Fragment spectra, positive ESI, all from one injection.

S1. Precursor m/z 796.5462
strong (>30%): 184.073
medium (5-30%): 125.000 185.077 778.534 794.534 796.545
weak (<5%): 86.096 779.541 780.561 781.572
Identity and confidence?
C44H79NO9P+; most likely C44H78NO9P as [M+H]+. No structure assigned. Class: Glycerophospholipids. RT 623 s.
Annotated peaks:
796.545 = precursor
184.073 = C5H15NO4P+
125.000 = C2H6O4P+

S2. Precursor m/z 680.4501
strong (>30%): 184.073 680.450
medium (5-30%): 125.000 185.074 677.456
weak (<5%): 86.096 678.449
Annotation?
Composition C34H67NO10P+; not identified further. Class: Glycerophospholipids. RT 578 s.
Annotated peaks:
680.450 = precursor
184.073 = C5H15NO4P+
125.000 = C2H6O4P+

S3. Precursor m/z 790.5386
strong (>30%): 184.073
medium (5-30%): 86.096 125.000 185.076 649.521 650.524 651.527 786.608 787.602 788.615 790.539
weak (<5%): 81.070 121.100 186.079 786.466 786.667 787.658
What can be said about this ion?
Composition C45H77NO8P+; not identified further. Class: Glycerophospholipids. RT 787 s.
Annotated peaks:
790.539 = precursor
649.521 = C43H69O4+
184.073 = C5H15NO4P+
125.000 = C2H6O4P+
86.096 = C5H12N+

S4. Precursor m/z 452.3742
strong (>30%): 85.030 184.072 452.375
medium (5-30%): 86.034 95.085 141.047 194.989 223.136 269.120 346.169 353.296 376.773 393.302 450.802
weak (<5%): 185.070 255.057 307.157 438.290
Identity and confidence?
[M+H]+ of CAR 20:2, C27H49NO4 (rule-based lipid annotation). Double-bond position and branching are not determined. RT 521 s.
Annotated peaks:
452.375 = precursor
184.072 = C9H12O4+•
95.085 = C7H11+

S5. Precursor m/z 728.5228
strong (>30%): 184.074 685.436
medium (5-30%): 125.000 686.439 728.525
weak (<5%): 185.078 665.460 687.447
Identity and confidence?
Fragments are those of a phosphatidylcholine. Mass fits PC 32:3, C40H74NO8P, as [M+H]+. Sum composition; the individual chains are not resolved. RT 739 s.
Annotated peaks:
728.525 = precursor
184.074 = C5H15NO4P+
125.000 = C2H6O4P+

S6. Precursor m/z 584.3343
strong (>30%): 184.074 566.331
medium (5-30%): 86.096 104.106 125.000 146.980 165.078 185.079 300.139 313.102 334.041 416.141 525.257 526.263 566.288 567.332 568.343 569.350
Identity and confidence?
Composition C30H51NO8P+; not identified further. Class: Glycerophospholipids. RT 378 s.
Annotated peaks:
300.139 = C21H18NO+
184.074 = C5H15NO4P+
125.000 = C2H6O4P+
86.096 = C5H12N+

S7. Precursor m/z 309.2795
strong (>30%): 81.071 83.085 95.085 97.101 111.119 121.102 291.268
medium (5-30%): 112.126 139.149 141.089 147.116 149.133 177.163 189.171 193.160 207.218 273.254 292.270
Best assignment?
Composition C20H37O2+; not identified further. RT 658 s.
Annotated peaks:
291.268 = C20H35O+
177.163 = C13H21+
149.133 = C11H17+
147.116 = C11H15+
139.149 = C10H19+
121.102 = C9H13+
97.101 = C7H13+
95.085 = C7H11+
83.085 = C6H11+
81.071 = C6H9+

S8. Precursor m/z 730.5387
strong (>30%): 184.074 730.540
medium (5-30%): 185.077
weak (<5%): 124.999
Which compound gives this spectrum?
Composition C40H77NO8P+; not identified further. Class: Glycerophospholipids. RT 845 s.
Annotated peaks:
730.540 = precursor
184.074 = C5H15NO4P+
124.999 = C2H6O4P+

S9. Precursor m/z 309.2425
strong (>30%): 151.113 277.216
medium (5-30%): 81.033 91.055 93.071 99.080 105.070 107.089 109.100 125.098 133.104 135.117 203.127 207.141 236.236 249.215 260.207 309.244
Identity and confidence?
Composition C19H33O3+; not identified further. RT 576 s.
Annotated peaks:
309.244 = precursor
277.216 = C18H29O2+
135.117 = C10H15+
109.100 = C8H13+
105.070 = C8H9+
99.080 = C6H11O+
93.071 = C7H9+
91.055 = C7H7+
81.033 = C5H5O+
Chance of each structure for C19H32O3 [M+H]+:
CCC=CCC1C(=O)CCC1CCCCCCCC(=O)OC, p=0.07
something else, p=0.93

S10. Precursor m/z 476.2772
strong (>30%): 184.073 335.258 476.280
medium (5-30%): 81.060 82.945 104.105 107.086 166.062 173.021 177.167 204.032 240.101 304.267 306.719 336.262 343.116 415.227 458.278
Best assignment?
Composition C23H43NO7P+; not identified further. Class: Glycerophospholipids. RT 426 s.
Annotated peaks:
476.280 = precursor
335.258 = C21H35O3+
240.101 = C15H14NO2+
184.073 = C5H15NO4P+
173.021 = C3H10O6P+
166.062 = C5H13NO3P+
107.086 = C8H11+

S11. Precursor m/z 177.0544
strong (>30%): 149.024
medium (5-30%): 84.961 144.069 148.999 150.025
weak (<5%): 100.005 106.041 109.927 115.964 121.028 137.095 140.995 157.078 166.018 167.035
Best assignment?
Composition C10H9O3+; not identified further. RT 356 s.
Annotated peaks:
149.024 = C8H5O3+
Chance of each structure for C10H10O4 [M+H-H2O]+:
Monoethyl phthalate, CCOC(=O)c1ccccc1C(=O)O, p=0.18
something else, p=0.82

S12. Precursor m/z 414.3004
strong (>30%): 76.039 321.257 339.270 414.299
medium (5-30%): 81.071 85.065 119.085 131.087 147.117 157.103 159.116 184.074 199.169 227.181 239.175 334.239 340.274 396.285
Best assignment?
Composition C26H40NO3+; not identified further. Class: Steroids and steroid derivatives. RT 568 s.
Annotated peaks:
414.299 = precursor
321.257 = C24H33+
199.169 = C12H23O2+
159.116 = C12H15+
147.117 = C11H15+
119.085 = C9H11+
85.065 = C5H9O+
81.071 = C6H9+
76.039 = C2H6NO2+
Chance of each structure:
CC(CCC(=O)NCC(=O)O)C1CCC2C3CC=C4CC(O)CCC4(C)C3CCC12C as [M+H-H2O]+, p=0.17
Glycohyodeoxycholic acid, CC(CCC(=O)NCC(=O)O)C1CCC2C3CC(O)C4CC(O)CCC4(C)C3CCC12C as [M+H-2H2O]+, p=0.09
Glycoursodeoxycholic acid, CC(CCC(=O)NCC(=O)O)C1CCC2C3C(O)CC4CC(O)CCC4(C)C3CCC12C as [M+H-2H2O]+, p=0.06
glycodeoxycholic acid, CC(CCC(=O)NCC(=O)O)C1CCC2C3CCC4CC(O)CCC4(C)C3CC(O)C12C as [M+H-2H2O]+, p=0.04
something else, p=0.64

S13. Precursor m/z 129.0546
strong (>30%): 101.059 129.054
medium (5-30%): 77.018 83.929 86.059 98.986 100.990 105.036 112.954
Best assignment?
C6H9O3+; most likely C6H8O3 as [M+H]+. No structure assigned. RT 191 s.
Annotated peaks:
129.054 = precursor
101.059 = C5H9O2+
Chance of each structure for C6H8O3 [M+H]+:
Furaneol, CC1=C(O)C(=O)C(C)O1, p=0.18
5-methylperoxypenta-2,4-dienal, COOC=CC=CC=O, p=0.03
something else, p=0.79

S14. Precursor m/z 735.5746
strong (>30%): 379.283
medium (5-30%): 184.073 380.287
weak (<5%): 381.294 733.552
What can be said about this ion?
Composition C42H80NaO8+; not identified further. Class: Glycerolipids. RT 607 s.
Annotated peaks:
379.283 = C23H39O4+
184.073 = C9H12O4+•

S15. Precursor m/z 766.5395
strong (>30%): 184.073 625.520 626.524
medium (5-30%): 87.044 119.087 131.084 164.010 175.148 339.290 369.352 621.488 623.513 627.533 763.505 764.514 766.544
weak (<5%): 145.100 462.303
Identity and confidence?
Composition C43H77NO8P+; not identified further. Class: Glycerophospholipids. RT 809 s.
Annotated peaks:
766.544 = precursor
627.533 = C41H71O4+
625.520 = C41H69O4+
621.488 = C41H65O4+
369.352 = C27H45+
339.290 = C21H39O3+
184.073 = C5H15NO4P+
175.148 = C13H19+
164.010 = C4H7NO4P+
87.044 = C4H7O2+

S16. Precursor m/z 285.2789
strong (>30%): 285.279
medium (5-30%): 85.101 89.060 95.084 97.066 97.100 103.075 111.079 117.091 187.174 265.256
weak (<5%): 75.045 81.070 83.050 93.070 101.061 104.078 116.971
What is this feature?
Composition C18H37O2+; not identified further. Class: Fatty Acyls. RT 686 s.
Annotated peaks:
285.279 = precursor
117.091 = C6H13O2+
103.075 = C5H11O2+
97.100 = C7H13+
93.070 = C7H9+
85.101 = C6H13+
83.050 = C5H7O+
81.070 = C6H9+
75.045 = C3H7O2+

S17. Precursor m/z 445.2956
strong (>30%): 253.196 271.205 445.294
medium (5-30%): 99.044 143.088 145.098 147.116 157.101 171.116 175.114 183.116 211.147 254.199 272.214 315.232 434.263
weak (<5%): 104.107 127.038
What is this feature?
C27H41O5+; most likely C27H40O5 as [M+H]+. No structure assigned. Class: Steroids and steroid derivatives. RT 461 s.
Annotated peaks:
445.294 = precursor
315.232 = C21H31O2+
272.214 = C19H28O+•
271.205 = C19H27O+
171.116 = C13H15+
157.101 = C12H13+
147.116 = C11H15+
127.038 = C6H7O3+
99.044 = C5H7O2+

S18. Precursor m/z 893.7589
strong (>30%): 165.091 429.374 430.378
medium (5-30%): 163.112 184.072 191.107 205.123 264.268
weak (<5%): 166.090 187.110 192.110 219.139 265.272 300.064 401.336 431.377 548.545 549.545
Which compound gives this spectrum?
Composition C58H101O6+; not identified further. RT 772 s.
Annotated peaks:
429.374 = C29H49O2+
219.139 = C14H19O2+
205.123 = C13H17O2+
191.107 = C12H15O2+
184.072 = C9H12O4+•
165.091 = C10H13O2+
163.112 = C11H15O+

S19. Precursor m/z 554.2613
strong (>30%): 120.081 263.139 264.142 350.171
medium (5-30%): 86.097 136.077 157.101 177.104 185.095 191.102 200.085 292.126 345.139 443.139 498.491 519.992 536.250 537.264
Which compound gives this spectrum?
Composition C28H36N5O7+; not identified further. RT 224 s.
Annotated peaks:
536.250 = C28H34N5O6+
350.171 = C17H24N3O5+
263.139 = C14H19N2O3+
185.095 = C11H11N3+•
157.101 = C12H13+
120.081 = C8H10N+
86.097 = C5H12N+
Chance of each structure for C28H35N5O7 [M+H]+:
NCC(=O)NC(Cc1ccccc1)C(=O)NC(CO)C(=O)N1CCCC1C(=O)NC(Cc1ccccc1)C(=O)O, p=0.07
NC(Cc1ccc(O)cc1)C(=O)NC1CCCCC(C(=O)O)NC(=O)C(Cc2ccccc2)NC(=O)CNC1=O, p=0.04
something else, p=0.89

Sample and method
Source: Homo sapiens
Mass spectrometer: maXis 4G
Preparation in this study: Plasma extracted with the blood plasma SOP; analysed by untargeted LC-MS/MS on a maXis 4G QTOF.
Material: blood plasma
Clinical group: healthy
Dataset: Nobel twin study blood plasma
Keywords: blood, serum, twins, NAFLD, Cirrhosis
